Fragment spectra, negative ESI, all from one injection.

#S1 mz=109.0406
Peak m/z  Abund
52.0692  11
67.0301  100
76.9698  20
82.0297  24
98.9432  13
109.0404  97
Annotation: Ion C5H5N2O-, likely [M-H]- of C5H6N2O; structure open. Retention 3 s. Collision energy 40.
Annotated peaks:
- 109.0404: precursor
- 82.0297: C4H4NO- (HCN lost)
- 67.0301: C3H3N2- (C2H2O lost)
Candidates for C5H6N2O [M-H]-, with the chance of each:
- 0.17 1-Acetylimidazole, CC(=O)n1ccnc1
- 0.14 1-acetylaziridine-2-carbonitrile, CC(=O)N1CC1C#N
- 0.10 N-(1-cyanoethenyl)acetamide, C=C(C#N)NC(C)=O
- 0.07 N-[(Z)-2-cyanoethenyl]acetamide, CC(=O)NC=CC#N
- 0.52 not listed

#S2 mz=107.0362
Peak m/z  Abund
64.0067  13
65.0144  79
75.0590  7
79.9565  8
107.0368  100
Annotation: The ion is C4H3N4-. Possibly formed in the source. Retention 3 s. Collision energy 40.
Annotated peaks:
- 107.0368: precursor
- 65.0144: C3HN2- (CH2N2 lost)
- 64.0067: C3N2-•

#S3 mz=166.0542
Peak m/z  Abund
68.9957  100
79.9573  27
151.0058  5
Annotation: Not annotated. Retention 3 s. Collision energy 40.

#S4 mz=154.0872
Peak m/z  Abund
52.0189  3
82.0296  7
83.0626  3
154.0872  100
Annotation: Ion C8H12NO2-, likely [M-H]- of C8H13NO2; structure open. Retention 4 s. Collision energy 40.
Annotated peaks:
- 154.0872: precursor
- 82.0296: C4H4NO- (C4H8O lost)
- 52.0189: C3H2N- (C5H10O2 lost)

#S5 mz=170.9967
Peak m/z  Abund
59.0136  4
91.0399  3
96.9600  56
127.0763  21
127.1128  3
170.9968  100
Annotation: The ion is C3H7O6S-. Likely class: Organic sulfuric acids and derivatives. Retention 4 s. Collision energy 40.
Annotated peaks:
- 170.9968: precursor
- 96.9600: HO4S- (C3H6O2 lost)
- 91.0399: C3H7O3- (SO3 lost)
- 59.0136: C2H3O2- (CH4O4S lost)

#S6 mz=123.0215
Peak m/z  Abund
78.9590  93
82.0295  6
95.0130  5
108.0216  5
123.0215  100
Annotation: Ion C3H8O3P-, likely [M-H]- of C3H9O3P; structure open. Retention 5 s. Collision energy 40.
Annotated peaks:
- 123.0215: precursor
- 78.9590: O3P- (C3H8 lost)
Candidates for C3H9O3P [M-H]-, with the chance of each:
- 0.28 propylphosphonic acid, CCCP(=O)(O)O
- 0.09 propan-2-ylphosphonic acid, CC(C)P(=O)(O)O
- 0.63 not listed

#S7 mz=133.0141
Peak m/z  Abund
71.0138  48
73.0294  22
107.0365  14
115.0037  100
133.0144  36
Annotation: The ion is C4H5O5-. Retention 7 s. Collision energy 40.
Annotated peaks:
- 133.0144: precursor
- 115.0037: C4H3O4- (H2O lost)
- 71.0138: C3H3O2- (CH2O3 lost)

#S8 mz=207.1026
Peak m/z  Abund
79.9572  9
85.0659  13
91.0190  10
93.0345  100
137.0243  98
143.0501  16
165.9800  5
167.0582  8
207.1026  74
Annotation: Ion C12H15O3-, likely [M-H]- of C12H16O3; structure open. Likely class: Benzene and substituted derivatives. Retention 9 s. Collision energy 40.
Annotated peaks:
- 207.1026: precursor
- 143.0501: C10H7O- (C2H8O2 lost)
- 137.0243: C7H5O3- (C5H10 lost)
- 93.0345: C6H5O- (C6H10O2 lost)
- 85.0659: C5H9O- (C7H6O2 lost)
Candidates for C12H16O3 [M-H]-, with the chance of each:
- 0.32 Isoamyl salicylate, CC(C)CCOC(=O)c1ccccc1O
- 0.21 Amyl salicylate, CCCCCOC(=O)c1ccccc1O
- 0.04 2-methylbutyl 2-hydroxybenzoate, CCC(C)COC(=O)c1ccccc1O
- 0.43 not listed

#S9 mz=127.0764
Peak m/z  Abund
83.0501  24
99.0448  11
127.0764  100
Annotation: Ion C7H11O2-, likely [M-H]- of C7H12O2; structure open. Retention 9 s. Collision energy 40.
Annotated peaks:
- 127.0764: precursor
- 99.0448: C5H7O2- (C2H4 lost)
- 83.0501: C5H7O- (C2H4O lost)
Candidates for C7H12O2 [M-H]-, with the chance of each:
- 0.04 2-heptenoic acid, CCCCC=CC(=O)O
- 0.04 Cyclohexanecarboxylic acid, O=C(O)C1CCCCC1
- 0.04 3-Methyl-2-hexenoic acid, CCCC(C)=CC(=O)O
- 0.03 2-(2-methylcyclobutyl)acetic acid, CC1CCC1CC(=O)O
- 0.85 not listed

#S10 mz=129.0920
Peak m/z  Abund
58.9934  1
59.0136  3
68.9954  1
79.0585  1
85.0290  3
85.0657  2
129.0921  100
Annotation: Ion C7H13O2-, likely [M-H]- of C7H14O2; structure open. Retention 11 s. Collision energy 40.
Annotated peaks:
- 129.0921: precursor
- 85.0657: C5H9O- (C2H4O lost)
- 85.0290: C4H5O2- (C3H8 lost)
- 59.0136: C2H3O2- (C5H10 lost)
Candidates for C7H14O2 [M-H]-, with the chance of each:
- 0.04 3,4-dimethyl valeric acid, CC(C)C(C)CC(=O)O
- 0.04 2-Ethyl-2-methylbutanoic acid, CCC(C)(CC)C(=O)O
- 0.04 2,2-Dimethylpentanoic acid, CCCC(C)(C)C(=O)O
- 0.88 not listed

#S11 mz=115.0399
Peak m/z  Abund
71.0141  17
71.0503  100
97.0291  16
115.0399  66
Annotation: Ion C5H7O3-, likely [M-H]- of C5H8O3; structure open. Retention 12 s. Collision energy 40.
Annotated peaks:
- 115.0399: precursor
- 97.0291: C5H5O2- (H2O lost)
- 71.0503: C4H7O- (CO2 lost)
- 71.0141: C3H3O2- (C2H4O lost)
Candidates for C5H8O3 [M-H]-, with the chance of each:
- 0.34 Levulinic acid, CC(=O)CCC(=O)O
- 0.15 5-oxopentanoate, O=CCCCC(=O)O
- 0.51 not listed

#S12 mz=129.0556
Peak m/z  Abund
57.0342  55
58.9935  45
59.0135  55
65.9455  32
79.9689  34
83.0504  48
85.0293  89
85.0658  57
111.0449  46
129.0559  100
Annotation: The ion is C6H9O3-. Retention 13 s. Collision energy 40.
Annotated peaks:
- 129.0559: precursor
- 111.0449: C6H7O2- (H2O lost)
- 85.0658: C5H9O- (CO2 lost)
- 85.0293: C4H5O2- (C2H4O lost)
- 83.0504: C5H7O- (CH2O2 lost)
- 59.0135: C2H3O2- (C4H6O lost)
- 57.0342: C3H5O- (C3H4O2 lost)

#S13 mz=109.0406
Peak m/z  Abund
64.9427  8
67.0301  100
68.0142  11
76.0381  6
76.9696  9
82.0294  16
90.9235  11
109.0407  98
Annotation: Ion C5H5N2O-, likely [M-H]- of C5H6N2O; structure open. Retention 14 s. Collision energy 40.
Annotated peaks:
- 109.0407: precursor
- 82.0294: C4H4NO- (HCN lost)
- 68.0142: C3H2NO- (C2H3N lost)
- 67.0301: C3H3N2- (C2H2O lost)
Candidates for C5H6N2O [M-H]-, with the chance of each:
- 0.43 N-[(Z)-2-cyanoethenyl]acetamide, CC(=O)NC=CC#N
- 0.08 N-(1-cyanoethenyl)acetamide, C=C(C#N)NC(C)=O
- 0.49 not listed

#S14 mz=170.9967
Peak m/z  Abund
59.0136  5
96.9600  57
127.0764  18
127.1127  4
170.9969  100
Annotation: The ion is C3H7O6S-. Retention 15 s. Collision energy 40.
Annotated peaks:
- 170.9969: precursor
- 96.9600: HO4S- (C3H6O2 lost)
- 59.0136: C2H3O2- (CH4O4S lost)

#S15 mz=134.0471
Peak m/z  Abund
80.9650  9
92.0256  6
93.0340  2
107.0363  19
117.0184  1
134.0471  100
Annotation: The ion is C5H4N5-. Retention 15 s. Collision energy 40.
Annotated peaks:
- 134.0471: precursor
- 107.0363: C4H3N4- (HCN lost)
- 92.0256: C4H2N3- (CH2N2 lost)

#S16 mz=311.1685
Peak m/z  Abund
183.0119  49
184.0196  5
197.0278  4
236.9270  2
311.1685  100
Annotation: Ion C17H27O3S-, likely [M-H]- of C17H28O3S; structure open. Retention 15 s. Collision energy 40.
Annotated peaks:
- 311.1685: precursor
- 197.0278: C9H9O3S- (C8H18 lost)
- 184.0196: C8H8O3S-•
- 183.0119: C8H7O3S- (C9H20 lost)
Candidates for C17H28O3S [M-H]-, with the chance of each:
- 0.13 4-undecan-3-ylbenzenesulfonic acid, CCCCCCCCC(CC)c1ccc(S(=O)(=O)O)cc1
- 0.11 4-undecan-6-ylbenzenesulfonic acid, CCCCCC(CCCCC)c1ccc(S(=O)(=O)O)cc1
- 0.07 C11-LAS, CCCCCCC(CCCC)c1ccc(S(=O)(=O)O)cc1
- 0.07 4-undecan-2-ylbenzenesulfonic acid, CCCCCCCCCC(C)c1ccc(S(=O)(=O)O)cc1
- 0.62 not listed

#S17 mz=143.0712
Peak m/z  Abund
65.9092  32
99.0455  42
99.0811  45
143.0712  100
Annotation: The ion is C7H11O3-. Retention 16 s. Collision energy 40.
Annotated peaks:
- 143.0712: precursor
- 99.0811: C6H11O- (CO2 lost)
- 99.0455: C5H7O2- (C2H4O lost)

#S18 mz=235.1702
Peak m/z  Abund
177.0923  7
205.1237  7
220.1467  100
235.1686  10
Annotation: Ion C15H23O2-, likely [M-H]- of C15H24O2; structure open. Retention 16 s. Collision energy 40.
Annotated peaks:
- 235.1686: precursor
- 220.1467: C14H20O2-•
- 205.1237: C13H17O2- (C2H6 lost)
- 177.0923: C11H13O2- (C4H10 lost)
Candidates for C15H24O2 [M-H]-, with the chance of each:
- 0.30 2,6-di-tert-butyl-4-methoxyphenol, COc1cc(C(C)(C)C)c(O)c(C(C)(C)C)c1
- 0.16 2,5-Di-tert-butyl-4-methoxyphenol, COc1cc(C(C)(C)C)c(O)cc1C(C)(C)C
- 0.54 not listed

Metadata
Instrument: Thermo Q Exactive HF-X Orbitrap
Study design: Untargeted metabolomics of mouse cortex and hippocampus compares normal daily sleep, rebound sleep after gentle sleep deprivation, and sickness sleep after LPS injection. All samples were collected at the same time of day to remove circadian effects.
This injection: method: data-dependent MS/MS, negative mode; run type: pooled QC; material: Brain; chromatography: HILIC; SeQuant ZIC- pHILIC (150 x 2.1mm,5um)
Data set: Balancing brain metabolic states during sickness and recovery sleep
